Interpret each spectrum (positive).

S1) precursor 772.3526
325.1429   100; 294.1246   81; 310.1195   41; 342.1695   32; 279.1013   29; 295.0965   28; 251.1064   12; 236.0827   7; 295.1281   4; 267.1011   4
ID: Unassigned. CE 27.5.

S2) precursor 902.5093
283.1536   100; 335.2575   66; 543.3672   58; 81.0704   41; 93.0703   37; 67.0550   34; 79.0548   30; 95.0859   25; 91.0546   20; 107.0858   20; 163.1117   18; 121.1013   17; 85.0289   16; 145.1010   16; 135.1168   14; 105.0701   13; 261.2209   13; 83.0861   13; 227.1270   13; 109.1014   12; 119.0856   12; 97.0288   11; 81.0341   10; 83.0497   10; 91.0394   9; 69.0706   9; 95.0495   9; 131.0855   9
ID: Ion C45H76NO17+, likely [M+NH4]+ of C45H72O17; structure open. CE 27.5.
Fragment ions: 67.0550: C5H7+; 69.0706: C5H9+; 79.0548: C6H7+; 81.0341: C5H5O+; 81.0704: C6H9+; 83.0497: C5H7O+; 83.0861: C6H11+; 85.0289: C4H5O2+; 91.0394: C3H7O3+; 91.0546: C7H7+; 93.0703: C7H9+; 95.0495: C6H7O+; 95.0859: C7H11+; 97.0288: C5H5O2+; 105.0701: C8H9+; 107.0858: C8H11+; 109.1014: C8H13+; 119.0856: C9H11+; 121.1013: C9H13+; 131.0855: C10H11+; 135.1168: C10H15+; 145.1010: C11H13+; 163.1117: C11H15O+; 227.1270: C12H19O4+; 261.2209: C18H29O+; 283.1536: C15H23O5+; 335.2575: C21H35O3+; 543.3672: C33H51O6+

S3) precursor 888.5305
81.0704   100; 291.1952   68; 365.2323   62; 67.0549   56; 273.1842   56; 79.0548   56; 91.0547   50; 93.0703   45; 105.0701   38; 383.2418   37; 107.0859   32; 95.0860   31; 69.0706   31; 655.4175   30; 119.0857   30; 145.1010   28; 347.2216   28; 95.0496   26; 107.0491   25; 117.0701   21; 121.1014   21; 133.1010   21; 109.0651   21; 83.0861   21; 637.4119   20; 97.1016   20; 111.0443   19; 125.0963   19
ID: Ion C45H78NO16+, likely [M+NH4]+ of C45H74O16; structure open. CE 27.5.
Fragment ions: 67.0549: C5H7+; 69.0706: C5H9+; 79.0548: C6H7+; 81.0704: C6H9+; 83.0861: C6H11+; 91.0547: C7H7+; 93.0703: C7H9+; 95.0496: C6H7O+; 95.0860: C7H11+; 97.1016: C7H13+; 105.0701: C8H9+; 107.0491: C7H7O+; 107.0859: C8H11+; 109.0651: C7H9O+; 111.0443: C6H7O2+; 117.0701: C9H9+; 119.0857: C9H11+; 121.1014: C9H13+; 125.0963: C8H13O+; 133.1010: C10H13+; 145.1010: C11H13+; 273.1842: C18H25O2+; 291.1952: C18H27O3+; 347.2216: C21H31O4+; 365.2323: C21H33O5+; 383.2418: C21H35O6+

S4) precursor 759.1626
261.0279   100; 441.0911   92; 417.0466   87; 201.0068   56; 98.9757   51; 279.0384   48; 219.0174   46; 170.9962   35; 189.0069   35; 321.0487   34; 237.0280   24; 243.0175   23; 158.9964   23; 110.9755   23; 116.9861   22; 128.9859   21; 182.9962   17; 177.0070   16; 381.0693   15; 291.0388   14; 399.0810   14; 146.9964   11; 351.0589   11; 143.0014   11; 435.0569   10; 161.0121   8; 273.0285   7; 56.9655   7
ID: Not annotated. CE 27.5.

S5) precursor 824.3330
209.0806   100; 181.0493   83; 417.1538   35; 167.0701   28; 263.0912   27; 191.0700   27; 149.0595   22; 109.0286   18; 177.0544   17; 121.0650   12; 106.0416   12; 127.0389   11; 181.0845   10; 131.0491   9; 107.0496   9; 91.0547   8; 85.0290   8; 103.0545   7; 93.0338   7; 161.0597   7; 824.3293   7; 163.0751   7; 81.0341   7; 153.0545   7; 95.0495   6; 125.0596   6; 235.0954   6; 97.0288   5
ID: Ion C39H54NO18+, likely [M+NH4]+ of C39H50O18; structure open. CE 27.5.
Fragment ions: 81.0341: C5H5O+; 85.0290: C4H5O2+; 91.0547: C7H7+; 93.0338: C6H5O+; 95.0495: C6H7O+; 97.0288: C5H5O2+; 103.0545: C8H7+; 106.0416: C7H6O+•; 107.0496: C7H7O+; 109.0286: C6H5O2+; 121.0650: C8H9O+; 125.0596: C7H9O2+; 127.0389: C6H7O3+; 131.0491: C9H7O+; 149.0595: C9H9O2+; 153.0545: C8H9O3+; 161.0597: C10H9O2+; 163.0751: C10H11O2+; 167.0701: C9H11O3+; 177.0544: C10H9O3+; 181.0493: C9H9O4+; 191.0700: C11H11O3+; 209.0806: C11H13O4+; 263.0912: C14H15O5+; 417.1538: C22H25O8+; 824.3293: C39H54NO18+ precursor

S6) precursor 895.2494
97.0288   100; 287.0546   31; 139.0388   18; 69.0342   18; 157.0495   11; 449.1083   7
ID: Ion formula C40H47O23+; adduct and structure open. Likely class: Flavonoids. CE 27.5.
Fragment ions: 69.0342: C4H5O+; 97.0288: C5H5O2+; 139.0388: C7H7O3+; 157.0495: C7H9O4+; 287.0546: C15H11O6+; 449.1083: C21H21O11+

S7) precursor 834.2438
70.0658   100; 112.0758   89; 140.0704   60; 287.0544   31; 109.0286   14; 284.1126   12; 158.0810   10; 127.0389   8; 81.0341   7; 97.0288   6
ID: Ion formula C38H44NO20+; adduct and structure open. CE 27.5.
Fragment ions: 70.0658: C4H8N+; 81.0341: C5H5O+; 97.0288: C5H5O2+; 109.0286: C6H5O2+; 112.0758: C6H10NO+; 127.0389: C6H7O3+; 140.0704: C7H10NO2+; 158.0810: C7H12NO3+; 284.1126: C13H18NO6+; 287.0544: C15H11O6+

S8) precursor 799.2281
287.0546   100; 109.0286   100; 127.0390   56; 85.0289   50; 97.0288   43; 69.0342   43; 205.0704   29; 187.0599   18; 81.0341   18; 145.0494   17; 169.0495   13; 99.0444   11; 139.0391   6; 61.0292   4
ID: Ion C35H43O21+, likely [M+H]+ of C35H42O21; structure open. Likely class: Flavonoids. CE 27.5.
Fragment ions: 61.0292: C2H5O2+; 69.0342: C4H5O+; 81.0341: C5H5O+; 85.0289: C4H5O2+; 97.0288: C5H5O2+; 99.0444: C5H7O2+; 109.0286: C6H5O2+; 127.0390: C6H7O3+; 139.0391: C7H7O3+; 145.0494: C6H9O4+; 169.0495: C8H9O4+; 187.0599: C8H11O5+; 205.0704: C8H13O6+; 287.0546: C15H11O6+

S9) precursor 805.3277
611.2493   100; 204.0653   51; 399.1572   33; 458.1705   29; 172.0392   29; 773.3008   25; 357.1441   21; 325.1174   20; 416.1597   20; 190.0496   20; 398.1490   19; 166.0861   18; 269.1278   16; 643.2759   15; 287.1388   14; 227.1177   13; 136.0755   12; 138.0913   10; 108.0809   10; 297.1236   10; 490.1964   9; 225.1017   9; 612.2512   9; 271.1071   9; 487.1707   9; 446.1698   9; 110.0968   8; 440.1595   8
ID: C41H48N4O13, [M+H]+: Ep-PxB-5 or an isomer (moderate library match). C=CC1=C(C)C(=Cc2[nH]c(C3c4[nH]c(Cc5[nH]c(C=O)c(C)c5CCOC5OC(CO)C(O)C(O)C5O)c(C)c4C(=O)C3C(=O)OC)c(CCC(=O)O)c2C)NC1=O. CE 27.5.
Fragment ions: 136.0755: C8H10NO+; 138.0913: C8H12NO+; 166.0861: C9H12NO2+; 190.0496: C10H8NO3+; 204.0653: C11H10NO3+; 227.1177: C14H15N2O+; 269.1278: C16H17N2O2+; 271.1071: C15H15N2O3+; 287.1388: C16H19N2O3+; 297.1236: C17H17N2O3+; 325.1174: C18H17N2O4+; 357.1441: C19H21N2O5+; 398.1490: C24H20N3O3+; 399.1572: C21H23N2O6+; 416.1597: C24H22N3O4+; 440.1595: C26H22N3O4+; 446.1698: C25H24N3O5+; 458.1705: C26H24N3O5+; 487.1707: C24H27N2O9+; 490.1964: C27H28N3O6+; 773.3008: C40H45N4O12+ (CH4O lost)

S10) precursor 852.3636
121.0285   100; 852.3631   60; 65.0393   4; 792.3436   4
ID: No confident match or formula. CE 27.5.

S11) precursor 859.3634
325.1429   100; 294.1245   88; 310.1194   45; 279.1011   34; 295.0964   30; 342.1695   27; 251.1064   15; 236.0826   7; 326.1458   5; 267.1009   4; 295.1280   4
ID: Unassigned. CE 27.5.

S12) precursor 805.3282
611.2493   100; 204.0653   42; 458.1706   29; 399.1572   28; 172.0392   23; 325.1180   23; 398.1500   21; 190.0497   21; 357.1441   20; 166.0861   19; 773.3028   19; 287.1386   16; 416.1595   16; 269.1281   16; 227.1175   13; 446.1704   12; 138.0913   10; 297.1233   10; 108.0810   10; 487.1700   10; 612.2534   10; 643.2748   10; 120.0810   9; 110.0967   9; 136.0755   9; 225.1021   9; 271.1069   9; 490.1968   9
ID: [M+H]+ of C41H48N4O13. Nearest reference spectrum Ep-PxB-5, C=CC1=C(C)C(=Cc2[nH]c(C3c4[nH]c(Cc5[nH]c(C=O)c(C)c5CCOC5OC(CO)C(O)C(O)C5O)c(C)c4C(=O)C3C(=O)OC)c(CCC(=O)O)c2C)NC1=O; the fit is partial, so an isomer is as likely. CE 27.5.
Fragment ions: 136.0755: C8H10NO+; 138.0913: C8H12NO+; 166.0861: C9H12NO2+; 190.0497: C10H8NO3+; 204.0653: C11H10NO3+; 227.1175: C14H15N2O+; 269.1281: C16H17N2O2+; 271.1069: C15H15N2O3+; 287.1386: C16H19N2O3+; 297.1233: C17H17N2O3+; 325.1180: C18H17N2O4+; 357.1441: C19H21N2O5+; 398.1500: C24H20N3O3+; 399.1572: C21H23N2O6+; 416.1595: C24H22N3O4+; 446.1704: C25H24N3O5+; 458.1706: C26H24N3O5+; 487.1700: C24H27N2O9+; 490.1968: C27H28N3O6+; 773.3028: C40H45N4O12+ (CH4O lost)

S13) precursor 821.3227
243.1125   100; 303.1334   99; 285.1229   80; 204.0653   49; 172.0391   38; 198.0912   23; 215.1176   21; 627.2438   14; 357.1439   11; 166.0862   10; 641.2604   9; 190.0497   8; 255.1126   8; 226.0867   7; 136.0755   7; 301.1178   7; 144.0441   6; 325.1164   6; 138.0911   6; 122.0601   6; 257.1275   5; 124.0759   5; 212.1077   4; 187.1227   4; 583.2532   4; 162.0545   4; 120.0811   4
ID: Ion C41H49N4O14+, likely [M+H]+ of C41H48N4O14; structure open. Likely class: Tetrapyrroles and derivatives. CE 27.5.
Fragment ions: 120.0811: C8H10N+; 122.0601: C7H8NO+; 124.0759: C7H10NO+; 136.0755: C8H10NO+; 138.0911: C8H12NO+; 144.0441: C9H6NO+; 162.0545: C9H8NO2+; 166.0862: C9H12NO2+; 172.0391: C10H6NO2+; 187.1227: C12H15N2+; 190.0497: C10H8NO3+; 198.0912: C13H12NO+; 204.0653: C11H10NO3+; 212.1077: C14H14NO+; 215.1176: C13H15N2O+; 226.0867: C14H12NO2+; 243.1125: C14H15N2O2+; 255.1126: C15H15N2O2+; 285.1229: C16H17N2O3+; 301.1178: C16H17N2O4+; 303.1334: C16H19N2O4+; 357.1439: C19H21N2O5+

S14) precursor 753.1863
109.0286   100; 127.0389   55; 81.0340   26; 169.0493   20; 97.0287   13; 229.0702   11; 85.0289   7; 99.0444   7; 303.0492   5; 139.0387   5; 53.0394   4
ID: Best ion formula, uncertain: C33H37O20+. CE 27.5.
Fragment ions: 53.0394: C4H5+; 81.0340: C5H5O+; 85.0289: C4H5O2+; 97.0287: C5H5O2+; 99.0444: C5H7O2+; 109.0286: C6H5O2+; 127.0389: C6H7O3+; 139.0387: C7H7O3+; 169.0493: C8H9O4+; 229.0702: C10H13O6+; 303.0492: C15H11O7+

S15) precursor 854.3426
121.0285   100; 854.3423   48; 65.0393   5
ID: Unknown. CE 27.5.

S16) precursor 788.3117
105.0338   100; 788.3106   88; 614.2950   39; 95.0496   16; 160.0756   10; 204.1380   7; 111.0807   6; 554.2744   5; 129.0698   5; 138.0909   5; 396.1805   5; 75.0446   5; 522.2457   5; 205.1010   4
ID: Ion formula C39H50NO16+; adduct and structure open. CE 27.5.
Fragment ions: 75.0446: C3H7O2+; 95.0496: C6H7O+; 105.0338: C7H5O+; 111.0807: C7H11O+; 129.0698: C10H9+; 138.0909: C8H12NO+; 160.0756: C10H10NO+; 204.1380: C13H18NO+; 205.1010: C16H13+; 396.1805: C23H26NO5+; 554.2744: C31H40NO8+; 614.2950: C33H44NO10+; 788.3106: C39H50NO16+ precursor

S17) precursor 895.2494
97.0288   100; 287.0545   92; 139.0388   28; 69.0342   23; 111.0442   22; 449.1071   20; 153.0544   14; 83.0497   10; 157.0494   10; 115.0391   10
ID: Ion formula C40H47O23+; adduct and structure open. CE 27.5.
Fragment ions: 69.0342: C4H5O+; 83.0497: C5H7O+; 97.0288: C5H5O2+; 111.0442: C6H7O2+; 115.0391: C5H7O3+; 139.0388: C7H7O3+; 153.0544: C8H9O3+; 157.0494: C7H9O4+; 287.0545: C15H11O6+; 449.1071: C21H21O11+

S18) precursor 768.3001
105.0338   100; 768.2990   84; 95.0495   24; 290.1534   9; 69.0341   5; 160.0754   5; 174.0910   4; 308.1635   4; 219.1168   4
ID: No annotation. CE 27.5.

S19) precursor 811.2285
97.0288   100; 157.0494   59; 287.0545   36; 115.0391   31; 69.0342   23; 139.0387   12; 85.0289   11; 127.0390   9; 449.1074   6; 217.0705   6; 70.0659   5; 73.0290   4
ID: Ion C36H43O21+, likely [M+H]+ of C36H42O21; structure open. Likely class: Flavonoids. CE 27.5.
Fragment ions: 69.0342: C4H5O+; 73.0290: C3H5O2+; 85.0289: C4H5O2+; 97.0288: C5H5O2+; 115.0391: C5H7O3+; 127.0390: C6H7O3+; 139.0387: C7H7O3+; 157.0494: C7H9O4+; 217.0705: C9H13O6+; 287.0545: C15H11O6+; 449.1074: C21H21O11+

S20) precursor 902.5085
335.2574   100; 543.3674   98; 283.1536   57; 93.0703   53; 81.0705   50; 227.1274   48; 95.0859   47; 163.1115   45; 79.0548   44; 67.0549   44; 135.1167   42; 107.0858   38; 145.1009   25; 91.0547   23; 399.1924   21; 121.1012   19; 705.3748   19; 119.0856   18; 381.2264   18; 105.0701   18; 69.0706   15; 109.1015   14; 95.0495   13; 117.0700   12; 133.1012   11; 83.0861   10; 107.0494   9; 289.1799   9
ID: Ion C45H76NO17+, likely [M+NH4]+ of C45H72O17; structure open. CE 27.5.
Fragment ions: 67.0549: C5H7+; 69.0706: C5H9+; 79.0548: C6H7+; 81.0705: C6H9+; 83.0861: C6H11+; 91.0547: C7H7+; 93.0703: C7H9+; 95.0495: C6H7O+; 95.0859: C7H11+; 105.0701: C8H9+; 107.0494: C7H7O+; 107.0858: C8H11+; 109.1015: C8H13+; 117.0700: C9H9+; 119.0856: C9H11+; 121.1012: C9H13+; 133.1012: C10H13+; 135.1167: C10H15+; 145.1009: C11H13+; 163.1115: C11H15O+; 227.1274: C12H19O4+; 283.1536: C15H23O5+; 289.1799: C18H25O3+; 335.2574: C21H35O3+; 381.2264: C21H33O6+; 543.3674: C33H51O6+

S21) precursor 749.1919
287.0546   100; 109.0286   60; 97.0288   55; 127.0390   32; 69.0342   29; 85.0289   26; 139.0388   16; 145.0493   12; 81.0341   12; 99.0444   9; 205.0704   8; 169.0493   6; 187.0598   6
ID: Ion formula C34H37O19+; adduct and structure open. Likely class: Flavonoids. CE 27.5.
Fragment ions: 69.0342: C4H5O+; 81.0341: C5H5O+; 85.0289: C4H5O2+; 97.0288: C5H5O2+; 99.0444: C5H7O2+; 109.0286: C6H5O2+; 127.0390: C6H7O3+; 139.0388: C7H7O3+; 145.0493: C6H9O4+; 169.0493: C8H9O4+; 187.0598: C8H11O5+; 205.0704: C8H13O6+; 287.0546: C15H11O6+

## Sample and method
Species named by the depositors: Aconitum carmichaelii
Instrument: Q Exactive
Study: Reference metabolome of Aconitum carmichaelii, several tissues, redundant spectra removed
